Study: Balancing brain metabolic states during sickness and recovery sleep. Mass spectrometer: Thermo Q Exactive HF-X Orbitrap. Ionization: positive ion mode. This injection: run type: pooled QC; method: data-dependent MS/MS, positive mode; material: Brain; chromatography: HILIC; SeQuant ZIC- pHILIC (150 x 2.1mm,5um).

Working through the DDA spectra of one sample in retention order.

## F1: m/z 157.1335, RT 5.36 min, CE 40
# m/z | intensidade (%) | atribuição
55.0543 | 4 | 
69.0699 | 14 | C5H9+ loss of C3H8N2O
70.0651 | 23 | C4H8N+ loss of C4H9NO
72.0807 | 4 | C4H10N+ loss of C4H7NO
74.9274 | 35 | 
74.9374 | 20 | 
88.0758 | 4 | C4H10NO+ loss of C4H7N
92.9478 | 4 | 
93.0698 | 7 | C7H9+ loss of CH8N2O
96.0806 | 26 | C6H10N+ loss of C2H7NO
97.0649 | 6 | C6H9O+ loss of C2H8N2
97.1013 | 6 | C7H13+ loss of CH4N2O
98.0598 | 5 | C5H8NO+ loss of C3H9N
103.9545 | 4 | 
111.0554 | 4 | 
111.0809 | 7 | C7H11O+ loss of CH6N2
111.0917 | 4 | C6H11N2+ loss of C2H6O
111.1168 | 7 | 
113.1072 | 100 | C6H13N2+ loss of C2H4O
114.0915 | 11 | C6H12NO+ loss of C2H5N
115.9541 | 35 | 
115.9641 | 34 | 
121.1012 | 6 | 
133.9646 | 34 | 
133.9748 | 10 | 
139.0750 | 4 | 
139.1114 | 4 | 
157.1338 | 12 | precursor
-> The ion is C8H17N2O+. (p = 0.95)

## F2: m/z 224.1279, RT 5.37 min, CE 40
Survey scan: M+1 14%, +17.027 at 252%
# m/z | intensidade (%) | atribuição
58.0651 | 9 | C3H8N+
60.0807 | 5 | C3H10N+
77.0383 | 3 | C6H5+
79.0540 | 12 | C6H7+
91.0539 | 11 | C7H7+
93.0697 | 50 | C7H9+
95.0487 | 5 | C6H7O+
98.0600 | 2 | C5H8NO+
103.0539 | 2 | C8H7+
119.0488 | 6 | C8H7O+
121.0644 | 20 | C8H9O+
132.9907 | 2 | 
149.0227 | 6 | 
150.0262 | 13 | 
165.0544 | 36 | C9H9O3+ loss of C3H9N
178.0576 | 3 | 
224.1275 | 100 | precursor
-> The ion is C12H18NO3+. (p = 1.00).
Possible structures for C12H18NO3 [M]+ (probability): tyrosine betaine, C[N+](C)(C)C(Cc1ccc(O)cc1)C(=O)O: 0.10; C[N+](C)(C)CC(OC(=O)O)c1ccccc1 (in silico): 0.05; something else: 0.85

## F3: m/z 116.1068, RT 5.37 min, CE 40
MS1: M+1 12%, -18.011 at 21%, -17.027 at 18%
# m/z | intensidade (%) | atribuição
59.9902 | 7 | 
70.0649 | 31 | C4H8N+ loss of C2H6O
70.0727 | 5 | 
72.0806 | 48 | C4H10N+ loss of C2H4O
74.0962 | 31 | C4H12N+ loss of C2H2O
74.9272 | 14 | 
79.0543 | 6 | 
81.0697 | 11 | C6H9+ loss of H2O + NH3
86.0966 | 5 | C5H12N+ loss of CH2O
88.0212 | 5 | 
88.0755 | 9 | C4H10NO+ loss of C2H4
98.0962 | 100 | C6H12N+ loss of H2O
101.0096 | 5 | 
116.1066 | 88 | precursor
-> The ion is C6H14NO+. (p = 1.00)

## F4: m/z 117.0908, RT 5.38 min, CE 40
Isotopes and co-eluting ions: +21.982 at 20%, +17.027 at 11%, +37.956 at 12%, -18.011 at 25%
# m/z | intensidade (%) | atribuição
59.0492 | 100 | C3H7O+ loss of C3H6O
75.9351 | 31 | 
115.0541 | 31 | 
-> The ion is C6H13O2+. (p = 0.98)

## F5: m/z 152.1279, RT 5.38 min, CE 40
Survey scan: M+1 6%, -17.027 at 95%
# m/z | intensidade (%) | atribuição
56.9479 | 3 | 
59.0492 | 100 | C3H7O+ loss of C3H11NO2
73.0647 | 17 | C4H9O+ loss of C2H9NO2
89.0595 | 7 | C4H9O2+ loss of C2H9NO
106.9701 | 3 | 
111.0806 | 32 | 
117.0910 | 10 | C6H13O2+ loss of H2O + NH3
122.8931 | 3 | 
135.1012 | 8 | C6H15O3+ loss of NH3
-> C6H18NO3+; most likely C6H14O3 as [M+NH4]+. No structure assigned. (p = 1.00).
Possible structures for C6H14O3 [M+NH4]+ (probability): 2-(2-Ethoxyethoxy)ethanol, CCOCCOCCO: 0.32; 3-(3-hydroxypropoxy)propan-1-ol, OCCCOCCCO: 0.03; something else: 0.65

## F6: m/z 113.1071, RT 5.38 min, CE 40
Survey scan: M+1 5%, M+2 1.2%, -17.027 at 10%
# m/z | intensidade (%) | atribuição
53.0386 | 3 | 
56.0496 | 3 | 
58.0652 | 3 | 
67.0541 | 5 | C5H7+ loss of CH6N2
68.8938 | 2 | 
70.0650 | 76 | C4H8N+ loss of C2H5N
79.0539 | 4 | 
81.0570 | 3 | 
95.0853 | 3 | 
96.0805 | 100 | C6H10N+ loss of NH3
113.1071 | 68 | precursor
-> The ion is C6H13N2+. (p = 1.00)

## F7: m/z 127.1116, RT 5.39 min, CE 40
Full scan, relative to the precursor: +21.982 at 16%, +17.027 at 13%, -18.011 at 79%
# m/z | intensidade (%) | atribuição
54.9763 | 13 | 
55.0543 | 17 | C4H7+ loss of C4H8O
60.8925 | 13 | 
69.0334 | 20 | C4H5O+ loss of C4H10
69.0697 | 24 | C5H9+ loss of C3H6O
71.8849 | 13 | 
73.0647 | 17 | C4H9O+ loss of C4H6
79.0541 | 19 | C6H7+ loss of C2H8O
81.0698 | 100 | C6H9+ loss of C2H6O
109.0648 | 67 | 
109.0732 | 17 | 
109.1009 | 24 | C8H13+ loss of H2O
127.1119 | 13 | precursor
-> The ion is C8H15O+. May be an in-source fragment. (p = 1.00)

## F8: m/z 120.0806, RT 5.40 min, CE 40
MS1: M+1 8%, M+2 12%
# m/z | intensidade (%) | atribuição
63.9092 | 1 | 
77.0385 | 1 | 
79.0545 | 1 | 
91.0538 | 2 | C7H7+ loss of CH3N
93.0697 | 8 | C7H9+ loss of HCN
103.0541 | 28 | C8H7+ loss of NH3
120.0806 | 100 | precursor
-> The ion is C8H10N+. May be an in-source fragment. (p = 1.00)

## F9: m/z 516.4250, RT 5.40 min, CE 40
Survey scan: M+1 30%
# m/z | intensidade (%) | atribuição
57.0699 | 54 | C4H9+
67.0544 | 7 | C5H7+
71.0856 | 7 | C5H11+
75.0274 | 6 | 
81.0697 | 6 | C6H9+
95.0855 | 9 | C7H11+
101.9413 | 7 | 
109.1018 | 8 | C8H13+
127.1120 | 25 | C8H15O+
161.1920 | 7 | 
222.2104 | 7 | 
327.2527 | 64 | C19H35O4+
355.2838 | 100 | C21H39O4+
432.9252 | 7 | 
459.4767 | 7 | 
-> The ion is C29H58NO6+. Class: Glycerolipids. (p = 1.00)

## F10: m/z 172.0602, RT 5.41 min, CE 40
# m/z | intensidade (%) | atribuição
59.8895 | 3 | 
67.0544 | 3 | 
84.0443 | 67 | C4H6NO+ loss of C3H4O3
102.0545 | 14 | C4H8NO2+ loss of C3H2O2
109.0840 | 3 | 
109.1008 | 3 | 
125.1075 | 5 | 
126.0914 | 8 | 
126.1106 | 33 | 
130.0497 | 100 | C5H8NO3+ loss of C2H2O
131.0538 | 3 | 
143.8253 | 2 | 
155.0899 | 4 | 
-> The ion is C7H10NO4+. May be an in-source fragment. (p = 0.99)

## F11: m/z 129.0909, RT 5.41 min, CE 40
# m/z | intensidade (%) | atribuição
69.0698 | 2 | 
83.0594 | 5 | 
98.0775 | 7 | 
100.0932 | 21 | 
101.0693 | 2 | 
111.0809 | 100 | C7H11O+ loss of H2O
-> C7H13O2+; most likely C7H12O2 as [M+H]+. No structure assigned. (p = 0.94).
Possible structures for C7H12O2 [M+H]+ (probability): 5-propyloxolan-2-one, CCCC1CCC(=O)O1: 0.20; 2,6-Heptanedione, CC(=O)CCCC(C)=O: 0.12; 4-Heptenoic acid, CCC=CCCC(=O)O: 0.10; Heptan-2,5-dione, CCC(=O)CCC(C)=O: 0.03; something else: 0.55

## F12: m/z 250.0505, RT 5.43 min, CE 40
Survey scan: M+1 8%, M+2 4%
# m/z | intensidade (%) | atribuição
98.9468 | 3 | CKO3+
160.9668 | 33 | C3H6KO3S+ loss of C4H11NO
162.0992 | 6 | 
188.8541 | 2 | 
229.0016 | 3 | 
234.0398 | 2 | 
250.0505 | 100 | precursor
-> The ion is C7H17KNO4S+. Another ion of the same compound would help confirm this. (p = 0.92)

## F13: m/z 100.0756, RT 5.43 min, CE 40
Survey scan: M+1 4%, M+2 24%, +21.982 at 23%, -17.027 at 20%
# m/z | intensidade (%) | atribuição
55.0542 | 1 | C4H7+ loss of CH3NO
56.0495 | 1 | C3H6N+ loss of C2H4O
57.0579 | 1 | 
58.0289 | 3 | C2H4NO+ loss of C3H6
69.0334 | 2 | C4H5O+ loss of CH5N
72.0443 | 2 | C3H6NO+ loss of C2H4
82.0651 | 2 | C5H8N+ loss of H2O
83.0491 | 1 | C5H7O+ loss of NH3
83.0854 | 2 | 
86.8926 | 1 | 
97.1121 | 1 | 
100.0755 | 100 | precursor
-> The ion is C5H10NO+. (p = 0.99)

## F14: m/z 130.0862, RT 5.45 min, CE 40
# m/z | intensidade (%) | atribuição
56.0496 | 2 | 
57.0699 | 2 | 
84.0442 | 100 | C4H6NO+ loss of C2H6O
-> C6H12NO2+; most likely C6H11NO2 as [M+H]+. No structure assigned. (p = 0.91).
Possible structures for C6H11NO2 [M+H]+ (probability): Pipecolic acid, O=C(O)C1CCCCN1: 0.32; something else: 0.68

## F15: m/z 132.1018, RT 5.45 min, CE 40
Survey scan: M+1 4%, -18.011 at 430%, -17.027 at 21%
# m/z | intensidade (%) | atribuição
70.0650 | 8 | C4H8N+ loss of C2H6O2
72.0807 | 1 | 
84.0805 | 2 | C5H10N+ loss of CH4O2
86.0964 | 4 | C5H12N+ loss of CH2O2
88.0756 | 8 | C4H10NO+ loss of C2H4O
114.0912 | 22 | C6H12NO+ loss of H2O
132.1018 | 100 | precursor
-> Tentative: 4-(2-Hydroxyethyl)morpholine (C6H13NO2, [M+H]+), OCCN1CCOCC1, or a close isomer.

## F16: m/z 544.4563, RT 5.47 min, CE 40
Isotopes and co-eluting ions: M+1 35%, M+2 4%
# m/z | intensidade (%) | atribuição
57.0700 | 37 | C4H9+
71.0855 | 13 | C5H11+
81.0701 | 14 | C6H9+
95.0855 | 15 | C7H11+
186.1082 | 10 | 
230.7904 | 20 | 
355.2833 | 100 | C21H39O4+
383.3166 | 34 | 
406.4451 | 11 | 
535.4807 | 10 | 
-> C31H62NO6+; most likely C31H58O6 as [M+NH4]+. No structure assigned. (p = 0.94)

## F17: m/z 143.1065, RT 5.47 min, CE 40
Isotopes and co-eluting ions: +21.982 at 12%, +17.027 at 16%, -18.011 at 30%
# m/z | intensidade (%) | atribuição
55.0542 | 45 | C4H7+ loss of C4H8O2
59.0492 | 47 | C3H7O+ loss of C5H8O
71.0490 | 39 | C4H7O+ loss of C4H8O
83.0853 | 33 | C6H11+ loss of C2H4O2
97.1010 | 100 | C7H13+ loss of CH2O2
128.0620 | 21 | 
143.1061 | 47 | precursor
-> C8H15O2+; most likely C8H14O2 as [M+H]+. No structure assigned. (p = 0.75)

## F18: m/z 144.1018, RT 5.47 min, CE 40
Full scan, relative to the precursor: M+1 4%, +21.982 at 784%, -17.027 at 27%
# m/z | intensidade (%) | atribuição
58.0652 | 3 | C3H8N+ loss of C4H6O2
84.0805 | 5 | C5H10N+ loss of C2H4O2
98.0599 | 1 | C5H8NO+ loss of C2H6O
144.1016 | 100 | precursor
-> The ion is C7H14NO2+. (p = 0.99)

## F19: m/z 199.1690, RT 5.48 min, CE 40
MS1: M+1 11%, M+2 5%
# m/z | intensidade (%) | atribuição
55.0544 | 15 | C4H7+
69.0698 | 100 | C5H9+
71.0489 | 4 | C4H7O+
74.0962 | 8 | 
75.9353 | 8 | 
81.0696 | 4 | 
83.0854 | 11 | C6H11+
107.0855 | 5 | C8H11+ loss of C4H12O2
111.1165 | 78 | C8H15+ loss of C4H8O2
114.0724 | 4 | 
116.9617 | 16 | 
121.1013 | 4 | C9H13+ loss of C3H10O2
134.9724 | 15 | 
147.9162 | 5 | 
158.1540 | 12 | 
181.1585 | 6 | C12H21O+ loss of H2O
-> The ion is C12H23O2+. (p = 1.00)

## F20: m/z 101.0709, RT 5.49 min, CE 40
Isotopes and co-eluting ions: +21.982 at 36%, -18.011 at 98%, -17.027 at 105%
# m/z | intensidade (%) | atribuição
55.0545 | 18 | 
59.0605 | 100 | C2H7N2+ loss of C2H2O
60.0446 | 5 | C2H6NO+ loss of C2H3N
71.0493 | 9 | 
83.0491 | 9 | 
101.0712 | 9 | precursor
-> C4H9N2O+; most likely C4H8N2O as [M+H]+. No structure assigned. (p = 0.96)

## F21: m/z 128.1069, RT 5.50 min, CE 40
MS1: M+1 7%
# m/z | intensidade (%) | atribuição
58.0652 | 7 | C3H8N+ loss of C4H6O
60.0444 | 24 | C2H6NO+ loss of C5H8
69.0698 | 23 | C5H9+ loss of C2H5NO
100.0759 | 5 | C5H10NO+ loss of C2H4
110.0781 | 2 | 
128.1069 | 100 | precursor
-> The ion is C7H14NO+. (p = 1.00).
Possible structures for C7H13NO [M+H]+ (probability): N-cyclopentylacetamide, CC(=O)NC1CCCC1: 0.17; 2,4,4-trimethyl-5,6-dihydro-1,3-oxazine, CC1=NC(C)(C)CCO1: 0.04; something else: 0.79

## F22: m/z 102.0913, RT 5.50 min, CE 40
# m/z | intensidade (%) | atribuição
56.0496 | 5 | C3H6N+ loss of C2H6O
57.0450 | 5 | 
58.0652 | 8 | C3H8N+ loss of C2H4O
60.0444 | 5 | C2H6NO+ loss of C3H6
60.0809 | 9 | C3H10N+ loss of C2H2O
61.0398 | 3 | 
74.0600 | 22 | C3H8NO+ loss of C2H4
74.0962 | 8 | C4H12N+ loss of CO
84.0441 | 8 | 
88.9975 | 3 | 
102.0913 | 100 | precursor
-> The ion is C5H12NO+. (p = 1.00)
